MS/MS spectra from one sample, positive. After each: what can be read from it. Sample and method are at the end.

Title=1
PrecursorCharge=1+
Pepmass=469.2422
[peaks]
	86.0965 / 1.00 C5H12N+
	70.0654 / 0.73 C4H8N+
	229.1544 / 0.63 C11H21N2O3+
	116.0705 / 0.49 C5H10NO2+
	214.1550 / 0.37 C10H20N3O2+
	72.0810 / 0.30 C4H10N+
	196.1442 / 0.28 C10H18N3O+
	177.0545 / 0.27 C10H9O3+
	197.1284 / 0.25 C10H17N2O2+
	242.1497 / 0.25 C11H20N3O3+
END
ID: C23H34N4NaO5+; most likely C23H34N4O5 as [M+Na]+. No structure assigned. Class: Polypeptides. Another ion of the same compound would help confirm this. Confidence 0.92. Retention 2.4 min.

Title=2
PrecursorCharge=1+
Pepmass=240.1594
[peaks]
	123.1167 / 1.00 C9H15+
	76.0395 / 0.68 C2H6NO2+
	240.1591 / 0.51 C13H22NO3+ (precursor)
	172.0967 / 0.44 C8H14NO3+
	137.1324 / 0.39 C10H17+
	69.0702 / 0.38 C5H9+
	165.1274 / 0.32 C11H17O+
	81.0700 / 0.31 C6H9+
	109.0648 / 0.23 C7H9O+
	95.0855 / 0.18 C7H11+
END
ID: C13H22NO3+; most likely C13H21NO3 as [M+H]+. No structure assigned. Class: Carboxylic acids and derivatives. Confidence 0.75. Retention 2.3 min.
Chance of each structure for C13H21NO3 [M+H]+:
- CC(C)=CCCC(C)=CCC(=O)NCC(=O)O (in silico) (0.10)
- C=C(C)C(CC=C(C)C)CC(=O)NCC(=O)O (in silico) (0.04)
- none of these (0.86)

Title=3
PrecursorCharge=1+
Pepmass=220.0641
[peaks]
	145.9906 / 1.00 C4H4NO3S+
	220.0639 / 0.65 C8H14NO4S+ (precursor)
	57.0704 / 0.47 C4H9+
	84.0809 / 0.32 C5H10N+
	59.9907 / 0.24 CH2NS+
	174.0583 / 0.22 C7H12NO2S+
	101.0419 / 0.17 C5H9S+
	100.0756 / 0.17 C5H10NO+
	99.9851 / 0.11 C3H2NOS+
	71.9905 / 0.11 C2H2NS+
END
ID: C8H14NO4S+; most likely C8H13NO4S as [M+H]+. No structure assigned. Confidence 0.88. Retention 2.4 min.

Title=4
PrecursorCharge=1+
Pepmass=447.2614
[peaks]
	70.0654 / 1.00 C4H8N+
	217.1337 / 0.70 C13H17N2O+
	245.1283 / 0.49 C14H17N2O2+
	86.0965 / 0.30 C5H12N+
	120.0807 / 0.20 C8H10N+
	218.1369 / 0.12
	203.1392 / 0.09 C9H19N2O3+
	246.1318 / 0.09
	358.2130 / 0.09 C20H28N3O3+
	233.1654 / 0.08 C14H21N2O+
END
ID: C23H35N4O5+; most likely C23H34N4O5 as [M+H]+. No structure assigned. Class: Polypeptides. Confidence 0.96. Retention 2.4 min.
Chance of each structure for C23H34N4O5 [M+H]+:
- CC(C)CC(NC(=O)C1CCCN1C(=O)C(N)Cc1ccccc1)C(=O)NC(C)C(=O)O (in silico) (0.15)
- CCC(C)C(NC(=O)C1CCCN1C(=O)C(N)Cc1ccccc1)C(=O)NC(C)C(=O)O (in silico) (0.05)
- none of these (0.80)

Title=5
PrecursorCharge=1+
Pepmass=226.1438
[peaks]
	109.1011 / 1.00 C8H13+
	76.0395 / 0.39 C2H6NO2+
	123.1167 / 0.33 C9H15+
	180.1381 / 0.16 C11H18NO+
	226.1437 / 0.16 C12H20NO3+ (precursor)
	81.0700 / 0.13 C6H9+
	119.0854 / 0.13 C9H11+
	151.1117 / 0.13 C10H15O+
	167.0702 / 0.12 C9H11O3+
	69.0702 / 0.09 C5H9+
END
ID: Composition C12H20NO3+; not identified further. Class: Carboxylic acids and derivatives. Confidence 1.00. Retention 2.3 min.

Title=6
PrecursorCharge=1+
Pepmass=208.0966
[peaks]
	105.0698 / 1.00 C8H9+ (piece *CCc1ccccc1)
	76.0395 / 0.59 C2H6NO2+
	84.9598 / 0.12
	106.0732 / 0.10
	133.0647 / 0.09 C9H9O+ (piece *C(=O)CCc1ccccc1)
	91.0542 / 0.05 C7H7+ benzyl/tropylium
	143.9967 / 0.04
	125.9861 / 0.03
	163.1480 / 0.03
	107.0854 / 0.03 C8H11+ (piece *CCc1ccccc1)
END
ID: Phenylpropionylglycine, C11H13NO3, [M+H]+, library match (level 2). SMILES O=C(O)CNC(=O)CCc1ccccc1 Isomers are not excluded. Class: Carboxylic acids and derivatives. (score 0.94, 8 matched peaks). Retention 2.4 min.

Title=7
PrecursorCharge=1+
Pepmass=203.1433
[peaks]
	159.1169 / 1.00 C12H15+
	119.0855 / 0.74 C9H11+
	203.1431 / 0.21 C14H19O+ (precursor)
	167.1066 / 0.15
	160.1202 / 0.12
	120.0887 / 0.08
	185.1169 / 0.07
	139.9823 / 0.06
	139.1114 / 0.05 C9H15O+
	126.0550 / 0.04
END
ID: Composition C14H19O+; not identified further. Confidence 0.99. Retention 2.5 min.

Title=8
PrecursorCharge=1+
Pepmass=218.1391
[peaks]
	76.0395 / 1.00 C2H6NO2+
	97.1011 / 0.46 C7H13+
	125.0960 / 0.37 C8H13O+
	55.0547 / 0.21 C4H7+
	200.1282 / 0.19 C10H18NO3+
	107.0855 / 0.09 C8H11+
	81.0700 / 0.09 C6H9+
	83.0855 / 0.08 C6H11+
	159.1167 / 0.07
	201.1283 / 0.07
END
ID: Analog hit: 3-hydroxynonanoyl glycine | CCCCCCC(O)CC(=O)NCC(=O)O | [M+H]+ | delta -14.0157 | -CH2. Likely C10H19NO4, observed as [M+H]+. Suggests one CH2 fewer (demethylated form or lower homolog). The scaffold is a hypothesis. Retention 2.5 min.

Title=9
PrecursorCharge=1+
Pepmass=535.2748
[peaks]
	245.1492 / 1.00 C11H21N2O4+
	116.0706 / 0.87 C5H10NO2+
	86.0965 / 0.85 C5H12N+
	263.1385 / 0.72 C14H19N2O3+
	132.0654 / 0.71 C5H10NO3+
	120.0807 / 0.62 C8H10N+
	273.1439 / 0.54 C12H21N2O5+
	70.0654 / 0.37 C4H8N+
	72.0810 / 0.24 C4H10N+
	86.0600 / 0.16 C4H8NO+
END
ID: C26H39N4O8+; most likely C26H38N4O8 as [M+H]+. No structure assigned. Confidence 0.94. Retention 2.6 min.

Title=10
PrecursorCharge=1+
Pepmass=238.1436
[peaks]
	121.1012 / 1.00 C9H13+
	135.1168 / 0.47 C10H15+
	163.1118 / 0.40 C11H15O+
	156.0655 / 0.38 C7H10NO3+
	134.0964 / 0.33 C9H12N+
	93.0699 / 0.33 C7H9+
	76.0395 / 0.21 C2H6NO2+
	119.0855 / 0.20 C9H11+
	107.0855 / 0.19 C8H11+
	145.1012 / 0.13 C11H13+
END
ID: Composition C13H20NO3+; not identified further. Class: Carboxylic acids and derivatives. Confidence 0.99. Retention 2.7 min.

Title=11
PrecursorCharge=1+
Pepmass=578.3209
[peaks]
	72.0810 / 1.00 C4H10N+
	70.0654 / 0.83 C4H8N+
	136.0756 / 0.58 C8H10NO+
	86.0965 / 0.56 C5H12N+
	229.1544 / 0.47 C11H21N2O3+
	185.0919 / 0.41 C8H13N2O3+
	157.0972 / 0.30 C7H13N2O2+
	284.1595 / 0.26 C13H22N3O4+
	120.0807 / 0.22 C8H10N+
	116.0701 / 0.14 C5H10NO2+
END
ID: C28H44N5O8+; most likely C28H43N5O8 as [M+H]+. No structure assigned. Class: Polypeptides. Confidence 0.99. Retention 2.4 min.

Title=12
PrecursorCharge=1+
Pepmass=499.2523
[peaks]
	86.0965 / 1.00 C5H12N+
	136.0756 / 0.94 C8H10NO+
	283.1433 / 0.66 C17H19N2O2+
	120.0807 / 0.64 C8H10N+
	311.1381 / 0.33 C18H19N2O3+
	189.1235 / 0.29 C8H17N2O3+
	70.0654 / 0.28 C4H8N+
	72.0811 / 0.21 C4H10N+
	116.0707 / 0.12 C5H10NO2+
	177.0551 / 0.10 C10H9O3+
END
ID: C26H35N4O6+; most likely C26H34N4O6 as [M+H]+. No structure assigned. Class: Polypeptides. Confidence 0.99. Retention 2.4 min.
Chance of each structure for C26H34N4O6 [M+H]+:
- CCC(C)C(NC(=O)C(Cc1ccccc1)NC(=O)C(N)Cc1ccc(O)cc1)C(=O)NCC(=O)O (in silico) (0.15)
- none of these (0.85)

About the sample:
Species: Mus musculus
MS platform: Q Exactive
Material: feces
Method: C18 UHPLC, Q Exactive, positive mode
Strain: C57BL/6N
Title: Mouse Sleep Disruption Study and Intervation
